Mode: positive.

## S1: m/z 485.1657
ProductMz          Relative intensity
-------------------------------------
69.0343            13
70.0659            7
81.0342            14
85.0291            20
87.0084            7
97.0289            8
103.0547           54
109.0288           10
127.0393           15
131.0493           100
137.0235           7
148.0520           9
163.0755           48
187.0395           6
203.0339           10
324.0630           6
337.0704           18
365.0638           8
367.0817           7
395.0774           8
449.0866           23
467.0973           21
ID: The ion is C22H29O12+. Collision energy 27.5.
Fragment ions: 367.0817 C20H15O7+; 337.0704 C19H13O6+; 203.0339 C11H7O4+; 187.0395 C11H7O3+; 163.0755 C10H11O2+; 137.0235 C7H5O3+; 131.0493 C9H7O+; 127.0393 C6H7O3+; 109.0288 C6H5O2+; 103.0547 C8H7+; 97.0289 C5H5O2+; 87.0084 C3H3O3+; 85.0291 C4H5O2+; 81.0342 C5H5O+; 69.0343 C4H5O+

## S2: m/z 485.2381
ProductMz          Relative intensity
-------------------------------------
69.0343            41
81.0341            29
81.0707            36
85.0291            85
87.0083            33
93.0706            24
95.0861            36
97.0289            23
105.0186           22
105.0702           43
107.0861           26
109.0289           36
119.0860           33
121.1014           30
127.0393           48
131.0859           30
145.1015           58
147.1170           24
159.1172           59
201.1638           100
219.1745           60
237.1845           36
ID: The ion is C24H37O10+. Collision energy 27.5.
Fragment ions: 237.1845 C15H25O2+; 219.1745 C15H23O+; 201.1638 C15H21+; 159.1172 C12H15+; 147.1170 C11H15+; 145.1015 C11H13+; 131.0859 C10H11+; 127.0393 C6H7O3+; 121.1014 C9H13+; 119.0860 C9H11+; 109.0289 C6H5O2+; 107.0861 C8H11+; 105.0702 C8H9+; 105.0186 C3H5O4+; 97.0289 C5H5O2+; 95.0861 C7H11+; 93.0706 C7H9+; 87.0083 C3H3O3+; 85.0291 C4H5O2+; 81.0707 C6H9+; 81.0341 C5H5O+; 69.0343 C4H5O+

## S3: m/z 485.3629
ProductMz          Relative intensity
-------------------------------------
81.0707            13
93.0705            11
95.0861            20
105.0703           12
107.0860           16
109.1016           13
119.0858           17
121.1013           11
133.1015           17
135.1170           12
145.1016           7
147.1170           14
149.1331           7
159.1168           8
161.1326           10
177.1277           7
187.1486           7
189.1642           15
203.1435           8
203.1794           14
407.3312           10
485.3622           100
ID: The ion is C31H49O4+. Class: Prenol lipids. Collision energy 27.5.
Fragment ions: 485.3622 C31H49O4+ precursor; 407.3312 C29H43O+ (C2H6O3 lost); 203.1794 C15H23+; 203.1435 C14H19O+; 189.1642 C14H21+; 187.1486 C14H19+; 177.1277 C12H17O+; 161.1326 C12H17+; 159.1168 C12H15+; 149.1331 C11H17+; 147.1170 C11H15+; 145.1016 C11H13+; 135.1170 C10H15+; 133.1015 C10H13+; 121.1013 C9H13+; 119.0858 C9H11+; 109.1016 C8H13+; 107.0860 C8H11+; 105.0703 C8H9+; 95.0861 C7H11+; 93.0705 C7H9+; 81.0707 C6H9+

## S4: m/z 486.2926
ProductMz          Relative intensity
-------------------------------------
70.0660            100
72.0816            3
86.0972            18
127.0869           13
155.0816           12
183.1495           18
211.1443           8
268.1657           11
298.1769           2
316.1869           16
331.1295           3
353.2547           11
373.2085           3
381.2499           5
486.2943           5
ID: C22H40N5O7+; most likely C22H39N5O7 as [M+H]+. No structure assigned. Class: Polypeptides. Collision energy 27.5.
Fragment ions: 486.2943 C22H40N5O7+ precursor; 381.2499 C19H33N4O4+; 316.1869 C14H26N3O5+; 268.1657 C13H22N3O3+; 211.1443 C11H19N2O2+; 183.1495 C10H19N2O+; 155.0816 C7H11N2O2+; 127.0869 C6H11N2O+; 86.0972 C5H12N+; 70.0660 C4H8N+

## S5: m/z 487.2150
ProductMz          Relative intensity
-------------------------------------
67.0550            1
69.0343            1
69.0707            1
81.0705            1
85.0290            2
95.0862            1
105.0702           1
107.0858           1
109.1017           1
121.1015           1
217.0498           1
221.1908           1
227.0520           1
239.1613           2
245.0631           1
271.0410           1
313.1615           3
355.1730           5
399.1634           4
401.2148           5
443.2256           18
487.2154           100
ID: C21H36NaO11+; most likely C21H36O11 as [M+Na]+. No structure assigned. Collision energy 27.5.
Fragment ions: 487.2154 C21H36NaO11+ precursor; 443.2256 C20H36NaO9+ (CO2 lost); 401.2148 C18H34NaO8+ (C3H2O3 lost); 399.1634 C17H28NaO9+ (C4H8O2 lost); 355.1730 C16H28NaO7+; 239.1613 C12H24NaO3+; 221.1908 C15H25O+; 107.0858 C8H11+; 95.0862 C7H11+; 85.0290 C4H5O2+; 69.0707 C5H9+; 67.0550 C5H7+

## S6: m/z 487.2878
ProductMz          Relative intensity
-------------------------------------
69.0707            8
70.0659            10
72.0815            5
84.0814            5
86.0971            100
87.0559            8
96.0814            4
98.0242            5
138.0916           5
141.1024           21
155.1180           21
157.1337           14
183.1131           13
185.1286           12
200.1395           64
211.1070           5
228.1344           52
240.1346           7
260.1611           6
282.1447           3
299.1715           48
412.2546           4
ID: C21H39N6O7+; most likely C21H38N6O7 as [M+H]+. No structure assigned. Collision energy 27.5.
Fragment ions: 299.1715 C13H23N4O4+; 260.1611 C11H22N3O4+; 240.1346 C11H18N3O3+; 228.1344 C10H18N3O3+; 200.1395 C9H18N3O2+; 185.1286 C9H17N2O2+; 183.1131 C9H15N2O2+; 157.1337 C8H17N2O+; 155.1180 C8H15N2O+; 141.1024 C7H13N2O+; 138.0916 C8H12NO+; 98.0242 C4H4NO2+; 96.0814 C6H10N+; 87.0559 C3H7N2O+; 86.0971 C5H12N+; 84.0814 C5H10N+; 72.0815 C4H10N+; 70.0659 C4H8N+; 69.0707 C5H9+

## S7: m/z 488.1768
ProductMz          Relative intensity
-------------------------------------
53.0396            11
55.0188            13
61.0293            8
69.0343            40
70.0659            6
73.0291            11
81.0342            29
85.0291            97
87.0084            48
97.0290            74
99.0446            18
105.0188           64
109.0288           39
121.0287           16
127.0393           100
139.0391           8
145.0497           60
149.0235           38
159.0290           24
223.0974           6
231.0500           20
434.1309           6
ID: C21H30NO12+; most likely C21H26O12 as [M+NH4]+. No structure assigned. Collision energy 27.5.
Fragment ions: 434.1309 C17H24NO12+ (C4H6 lost); 231.0500 C9H11O7+; 223.0974 C12H15O4+; 159.0290 C6H7O5+; 149.0235 C8H5O3+; 145.0497 C6H9O4+; 139.0391 C7H7O3+; 127.0393 C6H7O3+; 121.0287 C7H5O2+; 109.0288 C6H5O2+; 105.0188 C3H5O4+; 99.0446 C5H7O2+; 97.0290 C5H5O2+; 87.0084 C3H3O3+; 85.0291 C4H5O2+; 81.0342 C5H5O+; 73.0291 C3H5O2+; 69.0343 C4H5O+; 61.0293 C2H5O2+; 55.0188 C3H3O+; 53.0396 C4H5+

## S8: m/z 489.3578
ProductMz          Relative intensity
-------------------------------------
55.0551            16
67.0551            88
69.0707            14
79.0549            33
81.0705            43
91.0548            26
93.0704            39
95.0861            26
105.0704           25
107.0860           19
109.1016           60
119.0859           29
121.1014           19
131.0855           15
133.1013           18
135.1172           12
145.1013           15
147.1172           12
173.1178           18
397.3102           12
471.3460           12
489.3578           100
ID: The ion is C30H49O5+. Collision energy 27.5.
Fragment ions: 489.3578 C30H49O5+ precursor; 397.3102 C27H41O2+ (C3H8O3 lost); 173.1178 C9H17O3+; 147.1172 C11H15+; 145.1013 C11H13+; 135.1172 C10H15+; 133.1013 C10H13+; 131.0855 C10H11+; 121.1014 C9H13+; 119.0859 C9H11+; 109.1016 C8H13+; 107.0860 C8H11+; 105.0704 C8H9+; 95.0861 C7H11+; 93.0704 C7H9+; 91.0548 C7H7+; 81.0705 C6H9+; 79.0549 C6H7+; 69.0707 C5H9+; 67.0551 C5H7+; 55.0551 C4H7+

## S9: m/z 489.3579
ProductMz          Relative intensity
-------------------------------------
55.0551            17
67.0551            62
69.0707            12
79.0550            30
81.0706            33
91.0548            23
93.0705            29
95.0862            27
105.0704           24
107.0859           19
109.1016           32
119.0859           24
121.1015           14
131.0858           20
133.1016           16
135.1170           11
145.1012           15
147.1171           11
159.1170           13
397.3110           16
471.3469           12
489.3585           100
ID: The ion is C30H49O5+. Collision energy 27.5.
Fragment ions: 489.3585 C30H49O5+ precursor; 471.3469 C30H47O4+ (H2O lost); 397.3110 C27H41O2+ (C3H8O3 lost); 159.1170 C12H15+; 147.1171 C11H15+; 145.1012 C11H13+; 135.1170 C10H15+; 133.1016 C10H13+; 131.0858 C10H11+; 121.1015 C9H13+; 119.0859 C9H11+; 109.1016 C8H13+; 107.0859 C8H11+; 105.0704 C8H9+; 95.0862 C7H11+; 93.0705 C7H9+; 91.0548 C7H7+; 81.0706 C6H9+; 79.0550 C6H7+; 69.0707 C5H9+; 67.0551 C5H7+; 55.0551 C4H7+

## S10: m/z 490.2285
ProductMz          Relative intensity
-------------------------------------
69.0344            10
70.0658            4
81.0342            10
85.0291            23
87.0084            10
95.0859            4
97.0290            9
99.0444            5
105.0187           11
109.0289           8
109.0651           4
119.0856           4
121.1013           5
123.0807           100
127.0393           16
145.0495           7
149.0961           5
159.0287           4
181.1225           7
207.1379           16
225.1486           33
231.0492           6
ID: C22H36NO11+; most likely C22H32O11 as [M+NH4]+. No structure assigned. Collision energy 27.5.
Fragment ions: 225.1486 C13H21O3+; 207.1379 C13H19O2+; 181.1225 C11H17O2+; 149.0961 C10H13O+; 145.0495 C6H9O4+; 127.0393 C6H7O3+; 123.0807 C8H11O+; 121.1013 C9H13+; 119.0856 C9H11+; 109.0651 C7H9O+; 109.0289 C6H5O2+; 105.0187 C3H5O4+; 99.0444 C5H7O2+; 97.0290 C5H5O2+; 87.0084 C3H3O3+; 85.0291 C4H5O2+; 81.0342 C5H5O+; 69.0344 C4H5O+

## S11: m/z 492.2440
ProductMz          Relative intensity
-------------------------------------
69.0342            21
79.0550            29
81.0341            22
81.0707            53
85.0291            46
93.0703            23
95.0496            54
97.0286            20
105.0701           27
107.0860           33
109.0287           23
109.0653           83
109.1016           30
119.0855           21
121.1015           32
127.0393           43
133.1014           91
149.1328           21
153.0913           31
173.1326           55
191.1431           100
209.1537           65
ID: The ion is C22H38NO11+. Collision energy 27.5.
Fragment ions: 209.1537 C13H21O2+; 191.1431 C13H19O+; 173.1326 C13H17+; 153.0913 C9H13O2+; 149.1328 C11H17+; 133.1014 C10H13+; 127.0393 C6H7O3+; 121.1015 C9H13+; 119.0855 C9H11+; 109.1016 C8H13+; 109.0653 C7H9O+; 109.0287 C6H5O2+; 107.0860 C8H11+; 105.0701 C8H9+; 97.0286 C5H5O2+; 95.0496 C6H7O+; 93.0703 C7H9+; 85.0291 C4H5O2+; 81.0707 C6H9+; 81.0341 C5H5O+; 79.0550 C6H7+; 69.0342 C4H5O+

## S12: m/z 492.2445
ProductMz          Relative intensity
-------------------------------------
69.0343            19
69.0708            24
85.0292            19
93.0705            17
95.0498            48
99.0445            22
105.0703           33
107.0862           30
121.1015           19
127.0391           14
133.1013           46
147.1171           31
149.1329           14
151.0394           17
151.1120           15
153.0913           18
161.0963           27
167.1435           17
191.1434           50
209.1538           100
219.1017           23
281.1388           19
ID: C22H38NO11+; most likely C22H34O11 as [M+NH4]+. No structure assigned. Collision energy 27.5.
Fragment ions: 281.1388 C15H21O5+; 219.1017 C13H15O3+; 209.1538 C13H21O2+; 191.1434 C13H19O+; 167.1435 C11H19O+; 161.0963 C11H13O+; 153.0913 C9H13O2+; 151.1120 C10H15O+; 151.0394 C8H7O3+; 149.1329 C11H17+; 147.1171 C11H15+; 133.1013 C10H13+; 127.0391 C6H7O3+; 121.1015 C9H13+; 107.0862 C8H11+; 105.0703 C8H9+; 99.0445 C5H7O2+; 95.0498 C6H7O+; 93.0705 C7H9+; 85.0292 C4H5O2+; 69.0708 C5H9+; 69.0343 C4H5O+

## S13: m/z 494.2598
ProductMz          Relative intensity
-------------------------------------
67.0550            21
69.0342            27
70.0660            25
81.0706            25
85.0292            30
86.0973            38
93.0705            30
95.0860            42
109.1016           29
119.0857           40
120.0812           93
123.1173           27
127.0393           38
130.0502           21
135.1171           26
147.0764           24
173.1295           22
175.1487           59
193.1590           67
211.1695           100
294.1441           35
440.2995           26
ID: The ion is C22H40NO11+. Collision energy 27.5.
Fragment ions: 211.1695 C13H23O2+; 193.1590 C13H21O+; 175.1487 C13H19+; 135.1171 C10H15+; 127.0393 C6H7O3+; 123.1173 C9H15+; 119.0857 C9H11+; 109.1016 C8H13+; 95.0860 C7H11+; 93.0705 C7H9+; 85.0292 C4H5O2+; 81.0706 C6H9+; 69.0342 C4H5O+; 67.0550 C5H7+

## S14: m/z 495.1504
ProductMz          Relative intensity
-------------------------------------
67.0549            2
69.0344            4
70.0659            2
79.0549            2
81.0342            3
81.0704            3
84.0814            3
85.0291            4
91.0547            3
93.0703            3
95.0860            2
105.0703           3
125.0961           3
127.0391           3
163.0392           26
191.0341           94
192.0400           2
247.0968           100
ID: The ion is C23H27O12+. Class: Coumarins and derivatives. Collision energy 27.5.
Fragment ions: 247.0968 C14H15O4+; 191.0341 C10H7O4+; 163.0392 C9H7O3+; 85.0291 C4H5O2+

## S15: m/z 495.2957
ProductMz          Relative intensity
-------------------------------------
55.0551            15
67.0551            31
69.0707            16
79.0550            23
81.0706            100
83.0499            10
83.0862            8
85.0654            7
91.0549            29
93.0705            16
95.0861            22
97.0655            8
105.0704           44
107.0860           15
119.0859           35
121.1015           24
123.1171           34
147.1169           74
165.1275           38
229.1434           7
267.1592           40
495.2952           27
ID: The ion is C27H43O8+. Collision energy 27.5.
Fragment ions: 495.2952 C27H43O8+ precursor; 267.1592 C15H23O4+; 229.1434 C12H21O4+; 165.1275 C11H17O+; 147.1169 C11H15+; 123.1171 C9H15+; 121.1015 C9H13+; 119.0859 C9H11+; 107.0860 C8H11+; 105.0704 C8H9+; 97.0655 C6H9O+; 95.0861 C7H11+; 93.0705 C7H9+; 91.0549 C7H7+; 85.0654 C5H9O+; 83.0862 C6H11+; 83.0499 C5H7O+; 81.0706 C6H9+; 79.0550 C6H7+; 69.0707 C5H9+; 67.0551 C5H7+; 55.0551 C4H7+

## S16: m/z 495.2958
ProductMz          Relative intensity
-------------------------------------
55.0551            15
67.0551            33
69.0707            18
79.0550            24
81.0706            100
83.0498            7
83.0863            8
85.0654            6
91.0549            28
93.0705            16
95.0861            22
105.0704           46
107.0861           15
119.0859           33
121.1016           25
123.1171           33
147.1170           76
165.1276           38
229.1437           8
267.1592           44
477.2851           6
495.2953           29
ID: The ion is C27H43O8+. Collision energy 27.5.
Fragment ions: 495.2953 C27H43O8+ precursor; 477.2851 C27H41O7+ (H2O lost); 267.1592 C15H23O4+; 229.1437 C12H21O4+; 165.1276 C11H17O+; 147.1170 C11H15+; 123.1171 C9H15+; 121.1016 C9H13+; 119.0859 C9H11+; 107.0861 C8H11+; 105.0704 C8H9+; 95.0861 C7H11+; 93.0705 C7H9+; 91.0549 C7H7+; 85.0654 C5H9O+; 83.0863 C6H11+; 83.0498 C5H7O+; 81.0706 C6H9+; 79.0550 C6H7+; 69.0707 C5H9+; 67.0551 C5H7+; 55.0551 C4H7+

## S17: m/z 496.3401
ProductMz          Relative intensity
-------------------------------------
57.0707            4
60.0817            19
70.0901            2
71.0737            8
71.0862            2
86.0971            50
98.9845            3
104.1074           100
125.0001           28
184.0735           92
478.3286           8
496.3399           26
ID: Fragments are those of a lysophosphatidylcholine. Mass fits LPC 16:0, C24H50NO7P, as [M+H]+. Collision energy 27.5.
Fragment ions: 496.3399 C24H51NO7P+ precursor; 478.3286 C24H49NO6P+ (H2O lost); 184.0735 C5H15NO4P+; 125.0001 C2H6O4P+; 104.1074 C5H14NO+; 86.0971 C5H12N+; 60.0817 C3H10N+

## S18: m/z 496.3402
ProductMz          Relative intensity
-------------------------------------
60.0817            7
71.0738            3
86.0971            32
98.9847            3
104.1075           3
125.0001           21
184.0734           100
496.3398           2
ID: [M+H]+ of LPC 16:0, C24H50NO7P (rule-based lipid annotation). Collision energy 27.5.
Fragment ions: 496.3398 C24H51NO7P+ precursor; 184.0734 C5H15NO4P+; 125.0001 C2H6O4P+; 86.0971 C5H12N+; 60.0817 C3H10N+

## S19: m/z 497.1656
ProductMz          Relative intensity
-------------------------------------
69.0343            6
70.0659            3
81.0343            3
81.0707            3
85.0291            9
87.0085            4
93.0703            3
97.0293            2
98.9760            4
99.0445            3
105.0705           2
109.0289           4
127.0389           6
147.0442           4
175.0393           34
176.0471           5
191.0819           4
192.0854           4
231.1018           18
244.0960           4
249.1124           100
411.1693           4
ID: C23H29O12+; most likely C23H28O12 as [M+H]+. No structure assigned. Collision energy 27.5.
Fragment ions: 249.1124 C14H17O4+; 231.1018 C14H15O3+; 175.0393 C10H7O3+; 127.0389 C6H7O3+; 85.0291 C4H5O2+; 69.0343 C4H5O+

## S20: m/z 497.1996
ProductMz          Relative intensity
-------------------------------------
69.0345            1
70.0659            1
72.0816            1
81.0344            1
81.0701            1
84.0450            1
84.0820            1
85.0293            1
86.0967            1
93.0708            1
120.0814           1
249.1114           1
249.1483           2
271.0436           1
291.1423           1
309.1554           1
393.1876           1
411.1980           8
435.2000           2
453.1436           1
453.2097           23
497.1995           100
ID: C22H34NaO11+; most likely C22H34O11 as [M+Na]+. No structure assigned. Collision energy 27.5.
Fragment ions: 497.1995 C22H34NaO11+ precursor; 453.2097 C21H34NaO9+ (CO2 lost); 435.2000 C21H32NaO8+ (CH2O3 lost); 271.0436 C9H12NaO8+; 249.1483 C15H21O3+

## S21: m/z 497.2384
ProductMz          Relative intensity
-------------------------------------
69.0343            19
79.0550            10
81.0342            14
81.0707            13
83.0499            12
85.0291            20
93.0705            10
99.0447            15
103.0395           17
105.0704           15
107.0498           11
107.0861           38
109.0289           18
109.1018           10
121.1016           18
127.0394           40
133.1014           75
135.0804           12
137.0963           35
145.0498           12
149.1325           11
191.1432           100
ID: The ion is C25H37O10+. Class: Fatty Acyls. Collision energy 27.5.
Fragment ions: 191.1432 C13H19O+; 149.1325 C11H17+; 145.0498 C6H9O4+; 137.0963 C9H13O+; 135.0804 C9H11O+; 133.1014 C10H13+; 127.0394 C6H7O3+; 121.1016 C9H13+; 109.1018 C8H13+; 109.0289 C6H5O2+; 107.0861 C8H11+; 107.0498 C7H7O+; 105.0704 C8H9+; 103.0395 C4H7O3+; 99.0447 C5H7O2+; 93.0705 C7H9+; 85.0291 C4H5O2+; 83.0499 C5H7O+; 81.0707 C6H9+; 81.0342 C5H5O+; 79.0550 C6H7+; 69.0343 C4H5O+

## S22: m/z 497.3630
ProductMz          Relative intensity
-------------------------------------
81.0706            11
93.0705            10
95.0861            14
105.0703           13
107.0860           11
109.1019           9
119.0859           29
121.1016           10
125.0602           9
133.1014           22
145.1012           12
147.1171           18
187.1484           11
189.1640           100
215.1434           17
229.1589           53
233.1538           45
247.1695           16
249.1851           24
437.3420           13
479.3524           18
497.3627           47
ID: The ion is C32H49O4+. Collision energy 27.5.
Fragment ions: 497.3627 C32H49O4+ precursor; 479.3524 C32H47O3+ (H2O lost); 437.3420 C30H45O2+ (C2H4O2 lost); 249.1851 C16H25O2+; 247.1695 C16H23O2+; 233.1538 C15H21O2+; 229.1589 C16H21O+; 215.1434 C15H19O+; 189.1640 C14H21+; 187.1484 C14H19+; 147.1171 C11H15+; 145.1012 C11H13+; 133.1014 C10H13+; 125.0602 C7H9O2+; 121.1016 C9H13+; 119.0859 C9H11+; 109.1019 C8H13+; 107.0860 C8H11+; 105.0703 C8H9+; 95.0861 C7H11+; 93.0705 C7H9+; 81.0706 C6H9+

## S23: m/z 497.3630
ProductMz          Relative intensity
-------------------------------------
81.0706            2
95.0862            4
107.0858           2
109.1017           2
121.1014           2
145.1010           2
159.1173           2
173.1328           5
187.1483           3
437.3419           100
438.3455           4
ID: The ion is C32H49O4+. Collision energy 27.5.
Fragment ions: 437.3419 C30H45O2+ (C2H4O2 lost); 173.1328 C13H17+; 95.0862 C7H11+

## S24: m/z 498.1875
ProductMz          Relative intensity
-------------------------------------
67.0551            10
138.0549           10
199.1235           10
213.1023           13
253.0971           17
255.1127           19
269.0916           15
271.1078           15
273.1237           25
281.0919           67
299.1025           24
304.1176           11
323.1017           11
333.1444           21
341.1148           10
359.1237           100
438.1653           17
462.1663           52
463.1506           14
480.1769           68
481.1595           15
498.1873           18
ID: C25H28N3O8+; most likely C25H27N3O8 as [M+H]+. No structure assigned. Collision energy 27.5.
Fragment ions: 498.1873 C25H28N3O8+ precursor; 480.1769 C25H26N3O7+ (H2O lost); 463.1506 C25H23N2O7+ (H2O + NH3 lost); 462.1663 C25H24N3O6+ (2 H2O lost); 359.1237 C18H19N2O6+; 341.1148 C18H17N2O5+; 333.1444 C17H21N2O5+; 304.1176 C16H18NO5+; 299.1025 C16H15N2O4+; 281.0919 C16H13N2O3+; 273.1237 C15H17N2O3+; 271.1078 C15H15N2O3+; 269.0916 C15H13N2O3+; 255.1127 C15H15N2O2+; 253.0971 C15H13N2O2+; 213.1023 C13H13N2O+; 199.1235 C13H15N2+; 138.0549 C7H8NO2+; 67.0551 C5H7+
Candidates for C25H27N3O8 [M+H]+, with the chance of each: CC1=C(CCC(=O)O)C(=Cc2[nH]c(C(=O)c3[nH]c(C(=O)O)c(C)c3C)c(C)c2CCC(=O)O)NC1=O (in silico): 0.13; none of these: 0.87

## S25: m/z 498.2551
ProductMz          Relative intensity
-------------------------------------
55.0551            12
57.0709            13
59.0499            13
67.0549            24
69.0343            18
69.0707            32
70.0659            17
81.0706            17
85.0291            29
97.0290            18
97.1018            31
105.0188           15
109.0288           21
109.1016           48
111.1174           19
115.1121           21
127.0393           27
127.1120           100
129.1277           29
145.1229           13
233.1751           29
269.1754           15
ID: C21H40NO12+; most likely C21H36O12 as [M+NH4]+. No structure assigned. Collision energy 27.5.
Fragment ions: 269.1754 C15H25O4+; 233.1751 C12H25O4+; 145.1229 C8H17O2+; 129.1277 C8H17O+; 127.1120 C8H15O+; 127.0393 C6H7O3+; 115.1121 C7H15O+; 111.1174 C8H15+; 109.1016 C8H13+; 109.0288 C6H5O2+; 105.0188 C3H5O4+; 97.1018 C7H13+; 97.0290 C5H5O2+; 85.0291 C4H5O2+; 81.0706 C6H9+; 69.0707 C5H9+; 69.0343 C4H5O+; 67.0549 C5H7+; 59.0499 C3H7O+; 57.0709 C4H9+; 55.0551 C4H7+

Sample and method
Source given for the study: Ficus carica
Mass spectrometer: Q Exactive
Title: Reference metabolome of Ficus carica, several tissues, redundant spectra removed
